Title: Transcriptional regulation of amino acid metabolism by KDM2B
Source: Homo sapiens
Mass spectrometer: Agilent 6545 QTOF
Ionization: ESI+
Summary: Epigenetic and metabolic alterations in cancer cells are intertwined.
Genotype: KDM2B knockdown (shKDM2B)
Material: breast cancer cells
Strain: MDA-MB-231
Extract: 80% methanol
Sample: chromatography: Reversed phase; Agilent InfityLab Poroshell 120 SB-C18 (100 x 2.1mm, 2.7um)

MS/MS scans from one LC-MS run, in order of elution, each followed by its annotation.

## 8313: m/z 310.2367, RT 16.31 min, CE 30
57.0709 (15, C4H9+), 69.0707 (8, C5H9+), 83.0861 (11, C6H11+), 95.0863 (8, C7H11+), 107.0500 (28, C7H7O+), 149.0592 (43), 181.0864 (88, C10H13O3+), 219.1745 (32, C15H23O+ loss of C3H9NO2), 236.8784 (14), 247.1707 (100, C16H23O2+ loss of C2H9NO), 248.1720 (10), 254.8880 (9), 264.8714 (19), 282.8836 (14)
Annotation: Likely formula C18H28O3 ([M+NH4]+, ion C18H32NO3+).

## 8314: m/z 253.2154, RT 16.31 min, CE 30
57.0709 (19, C4H9+), 67.0552 (22, C5H7+), 69.0707 (40, C5H9+), 81.0707 (71, C6H9+), 83.0863 (28, C6H11+), 95.0863 (100, C7H11+), 97.1017 (31, C7H13+), 109.1014 (80, C8H13+), 111.1177 (20, C8H15+), 123.1167 (46, C9H15+), 137.1329 (25, C10H17+), 207.2117 (29, C15H27+ loss of CH2O2), 217.1941 (48), 235.2066 (26, C16H27O+ loss of H2O)
Annotation: Composition C16H29O2+; not identified further. Likely class: Fatty Acyls.

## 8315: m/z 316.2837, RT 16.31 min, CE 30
57.0706 (75, C4H9+), 61.0112 (22), 71.0864 (100, C5H11+), 75.0265 (25), 77.0057 (20), 83.0862 (24, C6H11+), 85.1017 (51, C6H13+), 93.0367 (17), 97.1017 (19, C7H13+), 109.1014 (21, C8H13+), 116.0710 (17), 117.0726 (19), 123.1167 (20, C9H15+), 253.1946 (17)
Annotation: Composition C18H38NO3+; not identified further.

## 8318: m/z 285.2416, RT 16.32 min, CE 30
67.0551 (22, C5H7+), 69.0706 (37, C5H9+), 81.0706 (68, C6H9+), 83.0861 (32, C6H11+), 95.0862 (100, C7H11+), 97.1016 (32, C7H13+), 109.1013 (78, C8H13+), 111.1175 (25, C8H15+), 123.1178 (43, C9H15+), 135.1173 (20, C10H15+), 137.1328 (27, C10H17+), 207.2114 (28), 217.1936 (42), 235.2066 (22)
Annotation: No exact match. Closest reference: FA 18:2;O ([M+H]+ 297.2424), shifted by -12.0000 (-C). Likely C17H32O3, observed as [M+H]+. The link is tentative.

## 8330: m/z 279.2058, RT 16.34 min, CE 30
57.0710 (10, C4H9+), 73.0403 (5, C2H5N2O+), 81.0708 (4), 95.0863 (4, C7H11+), 109.1014 (3), 149.0233 (46), 163.1111 (8), 208.8824 (4), 219.1749 (100, C15H23O+ loss of CH4N2O), 220.1786 (5), 223.0756 (4), 226.8929 (5), 236.8786 (3), 254.8881 (3)
Annotation: Likely formula C16H26N2O2 ([M+H]+, ion C16H27N2O2+). Likely class: Benzene and substituted derivatives.
Chance of each structure for C16H26N2O2 [M+H]+: (3,5-ditert-butyl-4-hydroxyphenyl)methylurea, CC(C)(C)c1cc(CNC(N)=O)cc(C(C)(C)C)c1O 26%; CN(Cc1cc(C(C)(C)C)c(O)c(C(C)(C)C)c1)N=O (in silico) 12%; none of these 62%

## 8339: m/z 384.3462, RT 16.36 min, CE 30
57.0709 (61, C4H9+), 69.0707 (62, C5H9+), 71.0863 (39, C5H11+), 81.0709 (48, C6H9+), 83.0862 (88, C6H11+), 95.0862 (58, C7H11+), 97.1016 (65, C7H13+), 109.1016 (47, C8H13+), 111.1174 (48, C8H15+), 121.1011 (36, C9H13+), 135.1176 (32, C10H15+), 303.3042 (32), 321.3117 (45), 338.3431 (100, C22H44NO+ loss of CH2O2)
Annotation: Likely formula C23H45NO3 ([M+H]+, ion C23H46NO3+).

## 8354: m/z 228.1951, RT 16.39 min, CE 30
67.0552 (22, C5H7+), 69.0707 (32, C5H9+), 81.0708 (40, C6H9+), 83.0863 (59, C6H11+), 95.0863 (100, C7H11+), 97.1017 (39, C7H13+), 109.1014 (72, C8H13+), 111.0812 (16, C7H11O+), 119.0853 (15, C9H11+), 123.1165 (12, C9H15+), 133.1012 (20, C10H13+ loss of C3H13NO2), 151.1491 (16, C11H19+ loss of C2H7NO2), 175.1490 (72, C13H19+ loss of 2 H2O + NH3), 193.1595 (30, C13H21O+ loss of H2O + NH3)
Annotation: Composition C13H26NO2+; not identified further. Likely class: Fatty Acyls.

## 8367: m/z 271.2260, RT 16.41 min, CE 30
57.0709 (51, C4H9+), 69.0706 (67, C5H9+), 81.0707 (85, C6H9+), 83.0861 (77, C6H11+), 95.0864 (100, C7H11+), 97.1017 (63, C7H13+), 99.0808 (30, C6H11O+), 109.1014 (98, C8H13+), 121.1011 (31, C9H13+), 123.1164 (44, C9H15+), 135.1161 (30), 137.1329 (32, C10H17+), 217.1937 (37), 225.2214 (31, C15H29O+ loss of CH2O2)
Annotation: Likely formula C16H30O3 ([M+H]+, ion C16H31O3+). Likely class: Fatty Acyls.

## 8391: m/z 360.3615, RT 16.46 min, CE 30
57.0709 (3, C4H9+), 58.0660 (5, C3H8N+), 69.9567 (3), 71.0863 (3, C5H11+), 85.1018 (2, C6H13+), 91.0551 (17, C7H7+), 95.0863 (3, C7H11+), 109.0322 (7), 119.0864 (28, C9H11+), 129.0186 (3), 240.2684 (6), 268.3015 (15, C18H38N+ loss of C7H8), 269.3050 (2), 360.3651 (100, precursor)
Annotation: Composition C25H46N+; not identified further.

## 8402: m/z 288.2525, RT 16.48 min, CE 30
69.0707 (33, C5H9+), 81.0706 (52, C6H9+), 83.0861 (28, C6H11+), 95.0862 (73, C7H11+), 97.1017 (28, C7H13+), 109.1013 (57, C8H13+), 111.1176 (39, C8H15+), 119.0863 (55, C9H11+), 121.1012 (26, C9H13+), 123.1177 (40, C9H15+), 135.1173 (26, C10H15+), 207.2112 (46, C15H27+ loss of CH7NO3), 217.1940 (81), 235.2065 (100, C16H27O+ loss of 2 H2O + NH3)
Annotation: Likely formula C16H30O3 ([M+NH4]+, ion C16H34NO3+).

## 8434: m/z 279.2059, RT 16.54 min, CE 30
57.0710 (9, C4H9+), 73.0402 (6, C2H5N2O+), 81.0707 (5, C6H9+), 95.0863 (4, C7H11+), 109.1014 (3), 149.0232 (45), 163.1109 (9), 208.8821 (7), 219.1748 (100, C15H23O+ loss of CH4N2O), 220.1783 (7), 223.0765 (5), 226.8951 (6), 236.8796 (5), 254.8881 (3)
Annotation: Likely formula C16H26N2O2 ([M+H]+, ion C16H27N2O2+). Likely class: Benzene and substituted derivatives.
Chance of each structure for C16H26N2O2 [M+H]+: (3,5-ditert-butyl-4-hydroxyphenyl)methylurea, CC(C)(C)c1cc(CNC(N)=O)cc(C(C)(C)C)c1O 26%; CN(Cc1cc(C(C)(C)C)c(O)c(C(C)(C)C)c1)N=O (in silico) 12%; none of these 62%

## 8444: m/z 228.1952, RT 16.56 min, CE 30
67.0551 (21, C5H7+), 69.0706 (22, C5H9+), 81.0706 (37, C6H9+), 83.0861 (56, C6H11+), 95.0861 (100, C7H11+), 97.1016 (37, C7H13+), 109.1012 (75, C8H13+), 111.0808 (15, C7H11O+), 119.0862 (16, C9H11+), 133.1009 (23, C10H13+ loss of C3H13NO2), 147.1174 (15, C11H15+ loss of C2H11NO2), 151.1488 (15, C11H19+ loss of C2H7NO2), 175.1486 (80, C13H19+ loss of 2 H2O + NH3), 193.1590 (32, C13H21O+ loss of H2O + NH3)
Annotation: Composition C13H26NO2+; not identified further. Likely class: Fatty Acyls.

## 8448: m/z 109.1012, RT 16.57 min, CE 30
67.0552 (77, C5H7+ loss of C3H6), 73.9328 (14), 79.0550 (16, C6H7+ loss of C2H6), 80.0503 (18), 81.0707 (46, C6H9+ loss of C2H4), 107.0859 (16), 109.1016 (100, precursor)
Annotation: Composition C8H13+; not identified further. Possibly formed in the source.

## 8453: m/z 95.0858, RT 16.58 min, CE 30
53.0394 (7, C4H5+ loss of C3H6), 54.9271 (6), 55.0552 (19, C4H7+ loss of C3H4), 67.0553 (67, C5H7+ loss of C2H4), 93.0699 (11), 95.0863 (100, precursor)
Annotation: Composition C7H11+; not identified further.

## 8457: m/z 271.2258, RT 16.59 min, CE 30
57.0710 (45, C4H9+), 67.0552 (34, C5H7+), 69.0708 (62, C5H9+), 71.0865 (32, C5H11+), 81.0707 (76, C6H9+), 83.0860 (50, C6H11+), 95.0863 (100, C7H11+), 97.1018 (44, C7H13+), 109.1013 (70, C8H13+), 111.1176 (33, C8H15+), 123.1167 (49, C9H15+), 137.1328 (30, C10H17+), 217.1937 (31), 225.2214 (28)
Annotation: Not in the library, but it fragments like 8-hydroxy-8-(3-octyloxiran-2-yl)octanoic acid (CCCCCCCCC1OC1C(O)CCCCCCC(=O)O) offset by -44.0262 = -C2H4O. That gives C16H30O3 ([M+H]+). The formula is firmer than the structure.

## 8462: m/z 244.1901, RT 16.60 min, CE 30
67.0552 (22, C5H7+), 69.0707 (28, C5H9+), 81.0707 (50, C6H9+), 83.0862 (70, C6H11+), 95.0862 (46, C7H11+), 97.1016 (63, C7H13+), 107.0858 (24, C8H11+), 109.1014 (21, C8H13+), 111.0809 (18, C7H11O+), 121.1011 (31, C9H13+), 163.1483 (100, C12H19+ loss of CH7NO3), 180.1745 (16, C12H22N+ loss of CH2O2 + H2O), 181.1582 (68), 226.1794 (49)
Annotation: Likely formula C13H25NO3 ([M+H]+, ion C13H26NO3+).
Chance of each structure for C13H25NO3 [M+H]+: 13-amino-13-oxotridecanoic acid, NC(=O)CCCCCCCCCCCC(=O)O (in silico) 13%; none of these 87%

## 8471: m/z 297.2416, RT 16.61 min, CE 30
57.0709 (58, C4H9+), 69.0708 (45, C5H9+), 81.0708 (71, C6H9+), 83.0862 (44, C6H11+), 95.0863 (100, C7H11+), 97.1018 (50, C7H13+), 109.1015 (76, C8H13+), 121.1008 (36, C9H13+), 123.1165 (43, C9H15+), 135.1176 (35, C10H15+), 149.0594 (42), 279.2332 (43, C18H31O2+ loss of H2O), 281.0521 (79), 283.0288 (46)
Annotation: Composition C18H33O3+; not identified further.

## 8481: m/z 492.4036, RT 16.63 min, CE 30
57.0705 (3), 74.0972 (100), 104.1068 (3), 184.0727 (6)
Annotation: Tentative composition C30H54NO4+.

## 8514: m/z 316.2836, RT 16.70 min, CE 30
57.0709 (100, C4H9+), 61.0112 (29), 69.0707 (34, C5H9+), 71.0862 (85, C5H11+), 75.0272 (32), 83.0861 (34, C6H11+), 85.1018 (51, C6H13+), 88.0765 (37), 95.0861 (42, C7H11+), 97.1015 (37, C7H13+), 106.0870 (56), 109.1014 (26, C8H13+), 111.1175 (30, C8H15+), 117.0732 (32)
Annotation: Composition C18H38NO3+; not identified further.

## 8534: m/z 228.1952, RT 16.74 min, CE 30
55.0552 (12, C4H7+), 67.0552 (23, C5H7+), 69.0707 (27, C5H9+), 81.0707 (41, C6H9+), 83.0862 (52, C6H11+), 95.0862 (100, C7H11+), 97.1016 (38, C7H13+), 109.1013 (76, C8H13+), 119.0863 (18, C9H11+), 133.1010 (23, C10H13+ loss of C3H13NO2), 137.0964 (12), 151.1488 (17, C11H19+ loss of C2H7NO2), 175.1488 (79, C13H19+ loss of 2 H2O + NH3), 193.1593 (30, C13H21O+ loss of H2O + NH3)
Annotation: Composition C13H26NO2+; not identified further. Likely class: Fatty Acyls.
